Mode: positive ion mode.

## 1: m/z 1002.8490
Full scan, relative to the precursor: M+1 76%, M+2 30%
over 30% at m/z 79.0546 [C6H7+] 81.0702 [C6H9+] 83.0858 [C6H11+] 91.0548 [C7H7+] 91.9537 93.0703 [C7H9+] 95.0860 [C7H11+] 105.0703 [C8H9+] 107.0862 [C8H11+] 109.1014 [C8H13+] 119.0862 [C9H11+] 121.1016 [C9H13+] 131.0859 [C10H11+] 135.1175 [C10H15+].
Annotation?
Ion formula C65H112NO6+; adduct and structure open. Retention time: 1255 s. Collision energy 27.5.

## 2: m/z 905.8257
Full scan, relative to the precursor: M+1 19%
5 to 30% at m/z 96.0892 135.1172 [C10H15+].
over 30% at m/z 67.0546 [C5H7+] 69.0703 [C5H9+] 81.0701 [C6H9+] 83.0858 [C6H11+] 95.0859 [C7H11+] 97.1015 [C7H13+] 109.1015 [C8H13+] 603.5295 [C34H71N2O6+] 604.5380 605.5439 [C34H73N2O6+] 606.5473 [C38H72NO4+] 607.5593.
Annotation?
Ion formula C56H109N2O6+; adduct and structure open. This ion alone may not settle the call. Retention time: 1271 s. Collision energy 27.5.

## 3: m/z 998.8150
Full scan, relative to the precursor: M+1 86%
over 30% at m/z 79.0545 [C6H7+] 81.0701 [C6H9+] 83.0858 [C6H11+] 91.0545 [C7H7+] 91.9486 91.9548 93.0703 [C7H9+] 95.0859 [C7H11+] 107.0854 [C8H11+] 119.0859 [C9H11+] 131.0861 [C10H11+] 133.1017 [C10H13+] 651.5351 [C43H71O4+] 930.7499 [C64H98O4+•].
What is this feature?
Ion formula C65H108NO6+; adduct and structure open. Retention time: 1228 s. Collision energy 27.5.

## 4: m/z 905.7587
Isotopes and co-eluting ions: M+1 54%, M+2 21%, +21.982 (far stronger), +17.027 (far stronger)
5 to 30% at m/z 905.7510.
over 30% at m/z 67.0547 [C5H7+] 69.0703 [C5H9+] 81.0704 [C6H9+] 91.9541 95.0857 [C7H11+] 109.1017 [C8H13+] 121.1017 [C9H13+] 135.1172 [C10H15+] 189.1645 [C14H21+] 203.1804 [C15H23+] 269.2273 [C20H29+] 287.2372 [C20H31O+] 339.2896 [C21H39O3+].
What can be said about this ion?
Likely formula C59H100O6 ([M+H]+, ion C59H101O6+). Retention time: 1216 s. Collision energy 27.5.

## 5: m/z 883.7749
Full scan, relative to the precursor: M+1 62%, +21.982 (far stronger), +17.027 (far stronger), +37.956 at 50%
5 to 30% at m/z 71.0858 [C5H11+] 121.1018 [C9H13+].
over 30% at m/z 67.0546 [C5H7+] 81.0701 [C6H9+] 83.0858 [C6H11+] 95.0859 [C7H11+] 97.1015 [C7H13+] 109.1015 [C8H13+] 123.1173 [C9H15+] 135.1172 [C10H15+] 289.2534 [C20H33O+] 599.5050 [C39H67O4+] 601.5176 [C39H69O4+] 883.7628.
Annotation?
Likely formula C57H102O6 ([M+H]+, ion C57H103O6+). Retention time: 1252 s. Collision energy 27.5.

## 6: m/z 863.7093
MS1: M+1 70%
up to 5% at m/z 71.0860 [C5H11+] 387.2436.
5 to 30% at m/z 67.0547 [C5H7+] 81.0704 [C6H9+] 91.9520 95.0858 [C7H11+] 95.9676 109.1023 [C8H13+] 123.1171 [C9H15+] 561.4904 583.4708 599.5041 621.4839 [C39H66NaO4+].
over 30% at m/z 863.7123 [C54H96NaO6+ (precursor)].
Best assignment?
Likely formula C54H96O6 ([M+Na]+, ion C54H96NaO6+). Class: Glycerolipids. Retention time: 1208 s. Collision energy 27.5.

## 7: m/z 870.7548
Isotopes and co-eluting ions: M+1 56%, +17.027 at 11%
over 30% at m/z 67.0546 [C5H7+] 69.0703 [C5H9+] 71.0858 [C5H11+] 81.0700 [C6H9+] 83.0858 [C6H11+] 85.1015 [C6H13+] 91.9488 95.0860 [C7H11+] 97.1017 [C7H13+] 109.1017 [C8H13+] 133.1018 [C10H13+] 523.4760 [C33H63O4+] 573.4870 [C37H65O4+] 597.4883 [C39H65O4+].
What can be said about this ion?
Ion formula C55H100NO6+; adduct and structure open. Retention time: 1222 s. Collision energy 27.5.

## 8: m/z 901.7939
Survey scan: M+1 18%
over 30% at m/z 67.0546 [C5H7+] 69.0702 [C5H9+] 81.0703 [C6H9+] 83.0857 [C6H11+] 95.0859 [C7H11+] 96.0891 109.1016 [C8H13+] 121.1018 [C9H13+] 123.1171 [C9H15+] 135.1173 [C10H15+] 601.5151 [C34H69N2O6+] 602.5195 [C38H68NO4+] 603.5269 [C38H69NO4+•] 604.5300 [C38H70NO4+].
Best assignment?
Ion formula C56H105N2O6+; adduct and structure open. This ion alone may not settle the call. Retention time: 1230 s. Collision energy 27.5.

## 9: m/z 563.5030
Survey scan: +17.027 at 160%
5 to 30% at m/z 109.1014 [C8H13+] 123.1176 [C9H15+].
over 30% at m/z 57.0341 [C3H5O+] 57.0703 [C4H9+] 69.0703 [C5H9+] 71.0859 [C5H11+] 81.0702 [C6H9+] 83.0858 [C6H11+] 85.1016 [C6H13+] 91.9527 95.0860 [C7H11+] 97.1017 [C7H13+] 111.1173 [C8H15+] 563.5033 [C36H67O4+ (precursor)].
Best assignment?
Likely formula C36H68O5 ([M+H-H2O]+, ion C36H67O4+). Retention time: 1263 s. Collision energy 27.5.

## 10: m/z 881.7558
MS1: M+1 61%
up to 5% at m/z 81.0703 [C6H9+] 83.0861 [C6H11+] 91.9488 91.9537 97.1019 [C7H13+] 97.9734 109.1017 [C8H13+].
5 to 30% at m/z 95.0862 [C7H11+] 265.2540 [C18H33O+] 577.5221 599.5023 603.5388 625.5201 [C39H70NaO4+].
over 30% at m/z 881.7589 [C55H102NaO6+ (precursor)].
Annotation?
Likely formula C55H102O6 ([M+Na]+, ion C55H102NaO6+). Class: Glycerolipids. Retention time: 1273 s. Collision energy 27.5.

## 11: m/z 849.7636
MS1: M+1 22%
over 30% at m/z 67.0547 [C5H7+] 69.0703 [C5H9+] 71.0858 [C5H11+] 81.0702 [C6H9+] 95.0859 [C7H11+] 109.1015 [C8H13+] 549.4827 [C30H65N2O6+] 550.4919 551.4957 552.4978 [C34H66NO4+] 575.4954 [C36H65NO4+•] 576.5013 [C36H66NO4+] 577.5110 [C36H67NO4+•] 578.5155 [C36H68NO4+].
Which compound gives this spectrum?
Ion formula C52H101N2O6+; adduct and structure open. This ion alone may not settle the call. Retention time: 1222 s. Collision energy 27.5.

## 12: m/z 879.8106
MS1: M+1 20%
5 to 30% at m/z 69.0702 [C5H9+] 96.0891 97.1018 [C7H13+] 135.1174 [C10H15+].
over 30% at m/z 81.0702 [C6H9+] 83.0858 [C6H11+] 95.0859 [C7H11+] 109.1017 [C8H13+] 578.5234 579.5281 580.5323 [C36H70NO4+] 604.5397 605.5432 [C38H71NO4+•] 606.5474 [C38H72NO4+].
Annotation?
Ion formula C54H107N2O6+; adduct and structure open. This ion alone may not settle the call. Retention time: 1271 s. Collision energy 27.5.

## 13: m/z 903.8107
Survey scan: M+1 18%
over 30% at m/z 67.0546 [C5H7+] 69.0703 [C5H9+] 81.0702 [C6H9+] 83.0858 [C6H11+] 95.0859 [C7H11+] 97.1016 [C7H13+] 109.1017 [C8H13+] 121.1017 [C9H13+] 580.5306 [C36H70NO4+] 602.5181 [C38H68NO4+] 603.5293 [C34H71N2O6+] 604.5377 605.5437 [C34H73N2O6+] 606.5469 [C38H72NO4+].
What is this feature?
Ion formula C56H107N2O6+; adduct and structure open. This ion alone may not settle the call. Retention time: 1255 s. Collision energy 27.5.

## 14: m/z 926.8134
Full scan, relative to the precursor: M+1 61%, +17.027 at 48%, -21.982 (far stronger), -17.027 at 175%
over 30% at m/z 69.0702 [C5H9+] 71.0857 [C5H11+] 81.0703 [C6H9+] 83.0858 [C6H11+] 85.1014 [C6H13+] 95.0859 [C7H11+] 97.1016 [C7H13+] 109.1015 [C8H13+] 119.0860 [C9H11+] 133.1016 [C10H13+] 203.1802 [C15H23+] 339.2895 [C21H39O3+] 341.3063 [C21H41O3+] 605.5522 [C39H73O4+].
What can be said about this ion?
Likely formula C59H104O6 ([M+NH4]+, ion C59H108NO6+). Retention time: 1274 s. Collision energy 27.5.

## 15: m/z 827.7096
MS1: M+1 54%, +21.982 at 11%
5 to 30% at m/z 71.0858 [C5H11+] 81.0701 [C6H9+] 85.1015 [C6H13+] 91.9491 91.9681 95.0860 [C7H11+] 109.1017 [C8H13+] 523.4703 545.4566 549.4913 551.5012 571.4719 [C35H64NaO4+] 599.5007 [C37H68NaO4+].
over 30% at m/z 827.7125 [C51H96NaO6+ (precursor)].
Best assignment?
Likely formula C51H96O6 ([M+Na]+, ion C51H96NaO6+). Retention time: 1252 s. Collision energy 27.5.

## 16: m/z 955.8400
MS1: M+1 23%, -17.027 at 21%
over 30% at m/z 67.0546 [C5H7+] 69.0701 [C5H9+] 79.0548 [C6H7+] 81.0701 [C6H9+] 83.0858 [C6H11+] 85.1016 [C6H13+] 91.9483 91.9541 93.0703 [C7H9+] 95.0860 [C7H11+] 109.1016 [C8H13+] 121.1017 [C9H13+] 135.1173 [C10H15+] 579.5281 [C39H67N2O+].
Which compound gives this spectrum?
Ion formula C60H111N2O6+; adduct and structure open. This ion alone may not settle the call. Retention time: 1262 s. Collision energy 27.5.

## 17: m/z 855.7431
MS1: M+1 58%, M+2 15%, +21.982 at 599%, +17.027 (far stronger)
5 to 30% at m/z 123.1171 [C9H15+].
over 30% at m/z 67.0546 [C5H7+] 71.0859 [C5H11+] 81.0702 [C6H9+] 83.0859 [C6H11+] 85.1014 [C6H13+] 95.0859 [C7H11+] 97.1017 [C7H13+] 109.1016 [C8H13+] 261.2226 [C18H29O+] 313.2748 [C19H37O3+] 543.4784 [C36H63O3+] 599.5062 [C39H67O4+] 855.7459 [C55H99O6+ (precursor)].
Which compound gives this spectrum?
Likely formula C55H98O6 ([M+H]+, ion C55H99O6+). Retention time: 1225 s. Collision energy 27.5.

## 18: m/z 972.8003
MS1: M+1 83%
5 to 30% at m/z 69.0703 [C5H9+] 105.0706 [C8H9+] 133.1018 [C10H13+].
over 30% at m/z 81.0701 [C6H9+] 83.0858 [C6H11+] 91.0545 [C7H7+] 93.0701 [C7H9+] 95.0858 [C7H11+] 107.0858 [C8H11+] 119.0858 [C9H11+] 121.1018 [C9H13+] 203.1798 [C15H23+] 339.2898 [C21H39O3+] 904.7492 [C59H100O6+•].
Identity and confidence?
Tentative composition C63H106NO6+. Retention time: 1221 s. Collision energy 27.5.

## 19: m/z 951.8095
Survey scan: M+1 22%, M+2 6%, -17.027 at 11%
over 30% at m/z 67.0546 [C5H7+] 69.0702 [C5H9+] 79.0545 [C6H7+] 81.0702 [C6H9+] 83.0859 [C6H11+] 91.9538 93.0703 [C7H9+] 95.0860 [C7H11+] 96.0891 97.1015 [C7H13+] 109.1015 [C8H13+] 121.1018 [C9H13+] 135.1173 [C10H15+] 605.5463.
Which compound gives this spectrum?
Ion formula C60H107N2O6+; adduct and structure open. This ion alone may not settle the call. Retention time: 1225 s. Collision energy 27.5.

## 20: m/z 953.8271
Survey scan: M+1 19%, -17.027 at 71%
over 30% at m/z 67.0546 [C5H7+] 69.0702 [C5H9+] 79.0545 [C6H7+] 81.0701 [C6H9+] 83.0859 [C6H11+] 91.9496 93.0704 [C7H9+] 95.0860 [C7H11+] 97.1014 [C7H13+] 105.0704 [C8H9+] 109.1017 [C8H13+] 119.0860 [C9H11+] 121.1017 [C9H13+] 123.1176 [C9H15+].
What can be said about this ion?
Ion formula C60H109N2O6+; adduct and structure open. This ion alone may not settle the call. Retention time: 1241 s. Collision energy 27.5.

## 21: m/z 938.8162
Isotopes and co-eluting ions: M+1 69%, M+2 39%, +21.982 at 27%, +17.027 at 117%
over 30% at m/z 67.0547 [C5H7+] 71.0858 [C5H11+] 81.0700 [C6H9+] 83.0858 [C6H11+] 91.9539 95.0860 [C7H11+] 109.1017 [C8H13+] 119.0860 [C9H11+] 121.1016 [C9H13+] 203.1798 [C15H23+] 264.2698 [C18H34N+] 339.2890 [C21H39O3+] 591.5380 [C38H71O4+] 617.5500 [C40H73O4+].
Annotation?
Ion formula C60H108NO6+; adduct and structure open. Retention time: 1255 s. Collision energy 27.5.

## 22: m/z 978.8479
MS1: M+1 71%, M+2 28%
over 30% at m/z 69.0701 [C5H9+] 79.0546 [C6H7+] 81.0701 [C6H9+] 83.0857 [C6H11+] 91.0546 [C7H7+] 91.9510 93.0703 [C7H9+] 95.0859 [C7H11+] 97.1015 [C7H13+] 109.1016 [C8H13+] 121.1012 [C9H13+] 123.1172 [C9H15+] 265.2532 [C18H33O+] 631.5677 [C41H75O4+].
Identity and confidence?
triacylglycerol; TG 60:7; C63H108O6; [M+NH4]+. Retention time: 1268 s. Collision energy 27.5.

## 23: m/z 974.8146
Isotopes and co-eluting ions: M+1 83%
5 to 30% at m/z 69.0702 [C5H9+] 81.0702 [C6H9+] 91.0545 [C7H7+] 91.9529 93.0704 [C7H9+] 105.0705 [C8H9+] 109.1017 [C8H13+] 119.0861 [C9H11+] 121.1016 [C9H13+] 133.1018 [C10H13+] 203.1798 [C15H23+] 341.3055 [C21H41O3+].
over 30% at m/z 95.0857 [C7H11+] 906.7625 [C58H100NO6+ loss of C5H8].
What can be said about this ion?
Ion formula C63H108NO6+; adduct and structure open. Retention time: 1244 s. Collision energy 27.5.

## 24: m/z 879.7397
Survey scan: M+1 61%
up to 5% at m/z 67.0549 [C5H7+] 83.0862 [C6H11+] 97.1020 [C7H13+] 109.1018 [C8H13+] 135.1179 [C10H15+].
5 to 30% at m/z 81.0702 [C6H9+] 95.0860 [C7H11+] 575.5058 577.5215 597.4875 599.5021 601.5213 623.5045 [C39H68NaO4+].
over 30% at m/z 879.7435 [C55H100NaO6+ (precursor)].
Identity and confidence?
Likely formula C55H100O6 ([M+Na]+, ion C55H100NaO6+). Retention time: 1249 s. Collision energy 27.5.

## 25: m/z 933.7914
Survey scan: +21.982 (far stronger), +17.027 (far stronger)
over 30% at m/z 67.0546 [C5H7+] 81.0702 [C6H9+] 91.9496 95.0861 [C7H11+] 105.0700 [C8H9+] 121.1018 [C9H13+] 133.1015 [C10H13+] 145.1027 [C11H13+] 295.2437 [C22H31+] 313.2519 [C22H33O+] 339.2887 [C21H39O3+] 603.5429 777.8020 933.7805.
What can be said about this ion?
Tentative composition C61H105O6+. Retention time: 1245 s. Collision energy 27.5.

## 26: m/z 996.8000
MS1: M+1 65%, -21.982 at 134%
over 30% at m/z 69.0702 [C5H9+] 81.0701 [C6H9+] 83.0859 [C6H11+] 91.0546 [C7H7+] 91.9534 93.0702 [C7H9+] 95.0859 [C7H11+] 97.1018 [C7H13+] 105.0703 [C8H9+] 119.0862 [C9H11+] 121.1017 [C9H13+] 131.0859 [C10H11+] 649.5208 [C43H69O4+] 651.5312.
Annotation?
Ion formula C65H106NO6+; adduct and structure open. Class: Glycerolipids. Retention time: 1205 s. Collision energy 27.5.

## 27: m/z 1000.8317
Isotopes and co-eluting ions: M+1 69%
over 30% at m/z 81.0701 [C6H9+] 91.0545 [C7H7+] 93.0703 [C7H9+] 95.0858 [C7H11+] 105.0702 [C8H9+] 107.0861 [C8H11+] 109.1017 [C8H13+] 119.0860 [C9H11+] 121.1015 [C9H13+] 131.0862 [C10H11+] 133.1014 [C10H13+] 135.1175 [C10H15+] 203.1798 [C15H23+] 339.2893 [C21H39O3+].
Best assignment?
[M+NH4]+ of TG 62:10, C65H106O6 (rule-based lipid annotation). Only the total of carbons and double bonds is known. Retention time: 1233 s. Collision energy 27.5.

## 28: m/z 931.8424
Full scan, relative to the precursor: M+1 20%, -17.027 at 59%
over 30% at m/z 67.0546 [C5H7+] 69.0702 [C5H9+] 81.0702 [C6H9+] 83.0858 [C6H11+] 95.0858 [C7H11+] 97.1017 [C7H13+] 109.1017 [C8H13+] 121.1017 [C9H13+] 603.5320 [C34H71N2O6+] 604.5330 [C38H70NO4+] 605.5444 [C34H73N2O6+] 631.5605 [C36H75N2O6+] 632.5638 [C40H74NO4+] 633.5742 [C40H75NO4+•].
Which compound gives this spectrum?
Ion formula C58H111N2O6+; adduct and structure open. This ion alone may not settle the call. Retention time: 1268 s. Collision energy 27.5.

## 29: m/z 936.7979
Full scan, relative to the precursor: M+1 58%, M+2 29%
over 30% at m/z 67.0545 [C5H7+] 80.9483 81.0702 [C6H9+] 83.0859 [C6H11+] 91.0546 [C7H7+] 91.9519 93.0704 [C7H9+] 95.0860 [C7H11+] 109.1019 [C8H13+] 121.1018 [C9H13+] 133.1014 [C10H13+] 203.1798 [C15H23+] 615.5322 [C40H71O4+] 878.7285 [C56H96NO6+ loss of C4H10].
Which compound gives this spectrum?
Ion formula C60H106NO6+; adduct and structure open. Retention time: 1228 s. Collision energy 27.5.

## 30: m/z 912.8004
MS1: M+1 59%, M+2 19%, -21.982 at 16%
5 to 30% at m/z 97.1017 [C7H13+] 107.0859 [C8H11+].
over 30% at m/z 67.0546 [C5H7+] 69.0703 [C5H9+] 81.0702 [C6H9+] 83.0857 [C6H11+] 91.9507 95.0858 [C7H11+] 109.1014 [C8H13+] 121.1019 [C9H13+] 123.1173 [C9H15+] 135.1172 [C10H15+] 599.5059 [C39H67O4+] 615.5367 [C40H71O4+].
What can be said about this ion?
Lipid: TG 55:5 (C58H102O6, [M+NH4]+). Sum composition; the individual chains are not resolved. Retention time: 1241 s. Collision energy 27.5.

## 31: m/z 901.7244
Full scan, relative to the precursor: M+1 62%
up to 5% at m/z 67.0547 [C5H7+] 91.9533 109.1018 [C8H13+] 327.2324 619.4738 623.5071.
5 to 30% at m/z 81.0701 [C6H9+] 95.0859 [C7H11+] 575.5060 597.4870 621.4864 645.4883 [C41H66NaO4+] 647.5043.
over 30% at m/z 901.7287 [C57H98NaO6+ (precursor)].
Which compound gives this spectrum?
Likely formula C57H98O6 ([M+Na]+, ion C57H98NaO6+). Retention time: 1210 s. Collision energy 27.5.

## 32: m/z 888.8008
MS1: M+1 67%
5 to 30% at m/z 67.0546 [C5H7+] 69.0703 [C5H9+] 83.0859 [C6H11+] 97.1015 [C7H13+] 109.1017 [C8H13+] 121.1017 [C9H13+] 135.1174 [C10H15+] 265.2533 [C18H33O+] 591.5351 [C38H71O4+] 601.5201 [C39H69O4+].
over 30% at m/z 81.0702 [C6H9+] 95.0860 [C7H11+] 589.5219 [C38H69O4+] 603.5371 [C39H71O4+].
What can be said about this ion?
Lipid: TG 53:3 (C56H102O6, [M+NH4]+). Sum composition; the individual chains are not resolved. Retention time: 1255 s. Collision energy 27.5.

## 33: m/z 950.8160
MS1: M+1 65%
over 30% at m/z 67.0546 [C5H7+] 69.0702 [C5H9+] 71.0858 [C5H11+] 81.0702 [C6H9+] 83.0857 [C6H11+] 93.0701 [C7H9+] 95.0859 [C7H11+] 97.1013 [C7H13+] 109.1015 [C8H13+] 121.1016 [C9H13+] 123.1172 [C9H15+] 135.1172 [C10H15+] 603.5369 [C39H71O4+] 605.5527 [C39H73O4+].
Annotation?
[M+NH4]+ of TG 58:7, C61H104O6 (rule-based lipid annotation). Retention time: 1257 s. Collision energy 27.5.

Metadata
Instrument: Thermo Q Exactive Orbitrap
Sample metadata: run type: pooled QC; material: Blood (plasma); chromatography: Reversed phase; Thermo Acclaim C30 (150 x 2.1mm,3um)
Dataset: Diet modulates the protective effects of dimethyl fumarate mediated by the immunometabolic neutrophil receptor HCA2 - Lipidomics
